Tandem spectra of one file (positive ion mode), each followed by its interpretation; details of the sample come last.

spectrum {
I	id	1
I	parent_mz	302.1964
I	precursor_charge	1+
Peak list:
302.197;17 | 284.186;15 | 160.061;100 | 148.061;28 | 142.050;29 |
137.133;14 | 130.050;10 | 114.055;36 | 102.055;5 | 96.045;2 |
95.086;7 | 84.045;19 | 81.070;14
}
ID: Fragment formulas: 160.061 C6H10NO4+, 148.061 C5H10NO4+, 114.055 C5H8NO2+, 84.045 C4H6NO+. Likely formula C15H27NO5 ([M+H]+, ion C15H28NO5+). (p = 0.99). RT = 4.2 min.
Possible structures for C15H27NO5 [M+H]+ (probability): 11% CC(C)=CCCC(C)(O)CCNC(CCC(=O)O)C(=O)O (in silico); 89% something else

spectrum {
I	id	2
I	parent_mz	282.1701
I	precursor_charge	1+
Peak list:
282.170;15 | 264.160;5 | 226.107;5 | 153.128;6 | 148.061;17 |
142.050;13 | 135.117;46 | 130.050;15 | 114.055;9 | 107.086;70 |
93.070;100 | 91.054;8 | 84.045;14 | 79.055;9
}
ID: The ion is C15H24NO4+. (p = 1.00). RT = 4.2 min

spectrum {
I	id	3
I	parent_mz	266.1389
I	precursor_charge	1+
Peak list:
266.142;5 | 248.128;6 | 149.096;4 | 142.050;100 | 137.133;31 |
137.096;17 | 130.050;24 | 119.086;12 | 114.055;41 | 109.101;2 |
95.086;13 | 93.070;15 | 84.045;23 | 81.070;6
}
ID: The ion is C14H20NO4+. Likely class: Carboxylic acids and derivatives. (p = 1.00). RT = 4.2 min

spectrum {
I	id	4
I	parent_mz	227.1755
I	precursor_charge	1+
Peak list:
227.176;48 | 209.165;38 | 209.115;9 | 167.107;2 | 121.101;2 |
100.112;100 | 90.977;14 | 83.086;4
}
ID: The ion is C12H23N2O2+. (p = 1.00). RT = 4.2 min

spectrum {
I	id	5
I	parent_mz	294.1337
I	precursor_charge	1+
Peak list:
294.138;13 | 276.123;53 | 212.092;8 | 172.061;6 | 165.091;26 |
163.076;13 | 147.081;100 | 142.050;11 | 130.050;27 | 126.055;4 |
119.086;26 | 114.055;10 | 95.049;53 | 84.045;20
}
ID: Main product ions: 276.123 C15H18NO4+, 165.091 C10H13O2+, 147.081 C10H11O+, 95.049 C6H7O+. Likely formula C15H19NO5 ([M+H]+, ion C15H20NO5+). (p = 0.75). RT = 4.2 min

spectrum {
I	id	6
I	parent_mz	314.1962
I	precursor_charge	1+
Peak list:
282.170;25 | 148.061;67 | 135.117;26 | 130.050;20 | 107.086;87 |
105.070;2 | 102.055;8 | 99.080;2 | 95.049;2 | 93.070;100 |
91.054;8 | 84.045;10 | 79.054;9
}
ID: Fragments: 282.170 C15H24NO4+, 148.061 C5H10NO4+, 135.117 C10H15+, 107.086 C8H11+, 93.070 C7H9+, 84.045 C4H6NO+. The ion is C16H28NO5+. Likely class: Carboxylic acids and derivatives. (p = 1.00). RT = 4.2 min

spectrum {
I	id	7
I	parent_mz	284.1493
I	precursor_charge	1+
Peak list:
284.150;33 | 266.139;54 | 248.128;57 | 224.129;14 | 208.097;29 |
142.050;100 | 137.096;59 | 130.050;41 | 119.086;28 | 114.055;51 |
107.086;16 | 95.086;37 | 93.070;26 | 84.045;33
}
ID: The ion is C14H22NO5+. Likely class: Carboxylic acids and derivatives. (p = 1.00). RT = 4.2 min

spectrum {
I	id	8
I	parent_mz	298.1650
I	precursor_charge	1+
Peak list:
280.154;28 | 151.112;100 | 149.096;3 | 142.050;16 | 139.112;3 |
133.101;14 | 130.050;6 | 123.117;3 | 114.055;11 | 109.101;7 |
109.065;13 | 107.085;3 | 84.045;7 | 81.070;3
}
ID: The ion is C15H24NO5+. (p = 1.00). RT = 4.3 min

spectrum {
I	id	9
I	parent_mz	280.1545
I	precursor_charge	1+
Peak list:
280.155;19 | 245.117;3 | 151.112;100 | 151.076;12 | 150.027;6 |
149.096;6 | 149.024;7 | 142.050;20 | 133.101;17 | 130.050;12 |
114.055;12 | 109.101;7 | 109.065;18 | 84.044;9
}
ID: The ion is C15H22NO4+. (p = 1.00). RT = 4.3 min

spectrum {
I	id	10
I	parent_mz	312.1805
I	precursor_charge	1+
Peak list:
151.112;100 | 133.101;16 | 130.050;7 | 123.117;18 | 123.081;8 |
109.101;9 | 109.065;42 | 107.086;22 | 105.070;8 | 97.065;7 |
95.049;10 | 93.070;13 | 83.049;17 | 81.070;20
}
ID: Main product ions: 151.112 C10H15O+, 109.065 C7H9O+, 107.086 C8H11+. The ion is C16H26NO5+. (p = 0.96). RT = 4.3 min

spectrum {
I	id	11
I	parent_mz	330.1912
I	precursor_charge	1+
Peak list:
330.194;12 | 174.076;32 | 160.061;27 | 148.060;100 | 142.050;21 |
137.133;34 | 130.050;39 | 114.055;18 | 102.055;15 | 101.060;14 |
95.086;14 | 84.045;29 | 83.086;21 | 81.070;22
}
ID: Peaks explained: 174.076 C7H12NO4+, 148.060 C5H10NO4+, 137.133 C10H17+. Likely formula C16H27NO6 ([M+H]+, ion C16H28NO6+). Likely class: Carboxylic acids and derivatives. (p = 0.91). RT = 4.3 min

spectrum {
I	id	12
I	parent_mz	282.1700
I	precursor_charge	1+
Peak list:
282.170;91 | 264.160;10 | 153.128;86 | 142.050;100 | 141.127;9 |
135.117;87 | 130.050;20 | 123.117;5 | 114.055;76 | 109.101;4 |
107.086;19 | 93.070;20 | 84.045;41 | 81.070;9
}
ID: Fragment formulas: 153.128 C10H17O+, 135.117 C10H15+, 114.055 C5H8NO2+. The ion is C15H24NO4+. (p = 1.00). RT = 4.3 min

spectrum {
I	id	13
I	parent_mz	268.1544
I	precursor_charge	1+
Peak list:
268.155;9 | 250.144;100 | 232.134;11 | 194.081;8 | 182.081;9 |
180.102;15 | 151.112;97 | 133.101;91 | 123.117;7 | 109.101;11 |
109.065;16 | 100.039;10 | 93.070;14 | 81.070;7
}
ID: The ion is C14H22NO4+. (p = 1.00). RT = 4.3 min

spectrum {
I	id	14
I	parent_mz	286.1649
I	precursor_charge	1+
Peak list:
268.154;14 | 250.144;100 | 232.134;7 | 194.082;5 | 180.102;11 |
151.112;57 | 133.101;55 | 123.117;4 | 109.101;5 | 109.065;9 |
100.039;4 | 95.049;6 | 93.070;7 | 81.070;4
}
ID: The ion is C14H24NO5+. (p = 0.97). RT = 4.3 min

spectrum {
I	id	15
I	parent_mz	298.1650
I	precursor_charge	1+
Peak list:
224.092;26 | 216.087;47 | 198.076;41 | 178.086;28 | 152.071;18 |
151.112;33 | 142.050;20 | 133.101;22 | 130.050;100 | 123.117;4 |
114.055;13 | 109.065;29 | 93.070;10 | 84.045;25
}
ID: The ion is C15H24NO5+. Likely class: Carboxylic acids and derivatives. (p = 1.00). RT = 4.4 min

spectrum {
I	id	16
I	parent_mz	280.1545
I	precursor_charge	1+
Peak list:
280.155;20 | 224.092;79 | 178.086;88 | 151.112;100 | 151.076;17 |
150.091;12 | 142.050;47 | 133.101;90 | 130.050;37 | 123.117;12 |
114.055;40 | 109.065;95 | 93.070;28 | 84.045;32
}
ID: Fragments: 151.112 C10H15O+, 133.101 C10H13+, 109.065 C7H9O+. The ion is C15H22NO4+. (p = 1.00). RT = 4.4 min

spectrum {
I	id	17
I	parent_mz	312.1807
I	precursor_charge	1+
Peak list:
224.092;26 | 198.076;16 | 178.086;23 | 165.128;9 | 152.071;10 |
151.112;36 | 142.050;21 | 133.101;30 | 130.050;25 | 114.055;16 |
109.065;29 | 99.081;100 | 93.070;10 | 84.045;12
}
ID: The ion is C16H26NO5+. (p = 1.00). RT = 4.4 min

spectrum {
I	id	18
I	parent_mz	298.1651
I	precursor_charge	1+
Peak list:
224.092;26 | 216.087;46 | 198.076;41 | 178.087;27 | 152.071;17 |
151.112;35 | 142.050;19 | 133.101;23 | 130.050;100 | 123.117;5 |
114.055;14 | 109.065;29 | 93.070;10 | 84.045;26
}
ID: Assigned ions: 216.087 C9H14NO5+, 198.076 C9H12NO4+, 151.112 C10H15O+, 109.065 C7H9O+. The ion is C15H24NO5+. (p = 1.00). RT = 4.5 min

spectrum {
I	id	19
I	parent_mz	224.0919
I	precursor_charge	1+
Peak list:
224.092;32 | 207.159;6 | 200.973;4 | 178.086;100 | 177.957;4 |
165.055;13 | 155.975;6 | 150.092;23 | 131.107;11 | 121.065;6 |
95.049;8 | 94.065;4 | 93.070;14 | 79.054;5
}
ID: The ion is C11H14NO4+. (p = 1.00). RT = 4.5 min

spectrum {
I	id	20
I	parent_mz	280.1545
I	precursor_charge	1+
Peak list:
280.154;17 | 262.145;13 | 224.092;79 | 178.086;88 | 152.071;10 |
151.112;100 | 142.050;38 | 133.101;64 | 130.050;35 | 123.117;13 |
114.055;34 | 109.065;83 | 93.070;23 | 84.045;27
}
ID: The ion is C15H22NO4+. (p = 1.00). RT = 4.5 min

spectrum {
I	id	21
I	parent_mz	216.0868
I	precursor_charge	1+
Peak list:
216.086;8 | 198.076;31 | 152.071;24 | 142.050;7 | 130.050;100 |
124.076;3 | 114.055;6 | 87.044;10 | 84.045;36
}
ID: The ion is C9H14NO5+. Likely class: Carboxylic acids and derivatives. (p = 1.00). RT = 4.5 min

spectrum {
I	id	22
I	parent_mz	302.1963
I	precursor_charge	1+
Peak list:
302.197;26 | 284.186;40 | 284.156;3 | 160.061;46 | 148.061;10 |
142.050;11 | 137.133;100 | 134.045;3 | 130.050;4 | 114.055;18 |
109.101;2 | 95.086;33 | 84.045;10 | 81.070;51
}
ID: Likely formula C15H27NO5 ([M+H]+, ion C15H28NO5+). (p = 0.98). RT = 4.5 min.
Possible structures for C15H27NO5 [M+H]+ (probability): 11% CC(C)=CCCC(C)(O)CCNC(CCC(=O)O)C(=O)O (in silico); 89% something else

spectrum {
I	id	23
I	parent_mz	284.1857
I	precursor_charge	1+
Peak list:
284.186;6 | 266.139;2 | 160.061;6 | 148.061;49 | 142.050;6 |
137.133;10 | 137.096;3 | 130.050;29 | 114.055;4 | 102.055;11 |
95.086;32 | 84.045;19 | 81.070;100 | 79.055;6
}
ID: Main product ions: 148.061 C5H10NO4+, 81.070 C6H9+. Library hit: N-geranyl-L-glutamic acid; C15H25NO4; [M+H]+; CC(C)=CCCC(C)=CCNC(CCC(=O)O)C(=O)O. Belongs to Organic acids and derivatives > Carboxylic acids and derivatives. Co-elutes with scan 22, which gives this ion as a fragment: possibly formed in the source. RT = 4.5 min

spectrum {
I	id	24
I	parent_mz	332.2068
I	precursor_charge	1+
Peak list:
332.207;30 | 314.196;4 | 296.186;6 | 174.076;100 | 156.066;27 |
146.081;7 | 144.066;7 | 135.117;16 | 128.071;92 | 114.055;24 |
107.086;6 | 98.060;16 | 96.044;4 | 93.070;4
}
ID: Likely formula C16H29NO6 ([M+H]+, ion C16H30NO6+). (p = 0.88). RT = 4.5 min

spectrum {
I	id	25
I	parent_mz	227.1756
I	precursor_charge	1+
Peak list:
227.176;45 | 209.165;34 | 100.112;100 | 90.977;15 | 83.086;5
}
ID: The ion is C12H23N2O2+. (p = 1.00). RT = 4.5 min

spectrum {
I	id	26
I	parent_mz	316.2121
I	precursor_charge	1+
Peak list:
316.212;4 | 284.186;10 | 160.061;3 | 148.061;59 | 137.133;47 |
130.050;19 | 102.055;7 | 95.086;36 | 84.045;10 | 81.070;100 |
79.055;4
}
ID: Likely formula C16H29NO5 ([M+H]+, ion C16H30NO5+). Likely class: Carboxylic acids and derivatives. (p = 0.79). RT = 4.5 min.
Possible structures for C16H29NO5 [M+H]+ (probability): 15% COC(C)(C)CCCC(C)=CCNC(CCC(=O)O)C(=O)O (in silico); 85% something else

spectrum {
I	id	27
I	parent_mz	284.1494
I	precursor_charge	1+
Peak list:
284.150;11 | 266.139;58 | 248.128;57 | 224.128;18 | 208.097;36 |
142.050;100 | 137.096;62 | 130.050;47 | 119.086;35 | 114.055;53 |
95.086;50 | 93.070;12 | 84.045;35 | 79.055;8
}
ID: The ion is C14H22NO5+. (p = 1.00). RT = 4.5 min

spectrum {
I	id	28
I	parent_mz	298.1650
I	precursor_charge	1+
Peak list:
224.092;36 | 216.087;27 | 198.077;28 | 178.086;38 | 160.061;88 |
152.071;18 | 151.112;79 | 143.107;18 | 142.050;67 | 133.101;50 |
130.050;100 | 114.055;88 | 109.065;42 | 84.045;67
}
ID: The ion is C15H24NO5+. (p = 1.00). RT = 4.5 min

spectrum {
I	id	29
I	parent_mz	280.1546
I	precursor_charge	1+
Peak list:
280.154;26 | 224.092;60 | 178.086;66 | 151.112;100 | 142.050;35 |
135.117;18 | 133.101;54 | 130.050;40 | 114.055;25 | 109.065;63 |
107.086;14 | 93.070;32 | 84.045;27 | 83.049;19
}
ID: Fragment formulas: 178.086 C10H12NO2+, 151.112 C10H15O+, 109.065 C7H9O+. The ion is C15H22NO4+. (p = 1.00). RT = 4.6 min

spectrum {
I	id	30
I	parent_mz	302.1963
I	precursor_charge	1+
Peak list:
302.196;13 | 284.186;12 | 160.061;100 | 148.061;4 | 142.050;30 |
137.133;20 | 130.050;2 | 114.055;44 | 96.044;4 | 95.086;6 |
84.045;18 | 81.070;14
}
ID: Assigned ions: 160.061 C6H10NO4+, 114.055 C5H8NO2+. Likely formula C15H27NO5 ([M+H]+, ion C15H28NO5+). (p = 0.99). RT = 4.6 min.
Possible structures for C15H27NO5 [M+H]+ (probability): 11% CC(C)=CCCC(C)(O)CCNC(CCC(=O)O)C(=O)O (in silico); 89% something else

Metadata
Instrument: Q Exactive
Run type: standard
Material: L-NGG
Method: Q Exactive LC-MS
Title: 220420 PlumesBlooms EnvMetabOrbi
Tags: Ocean
Repository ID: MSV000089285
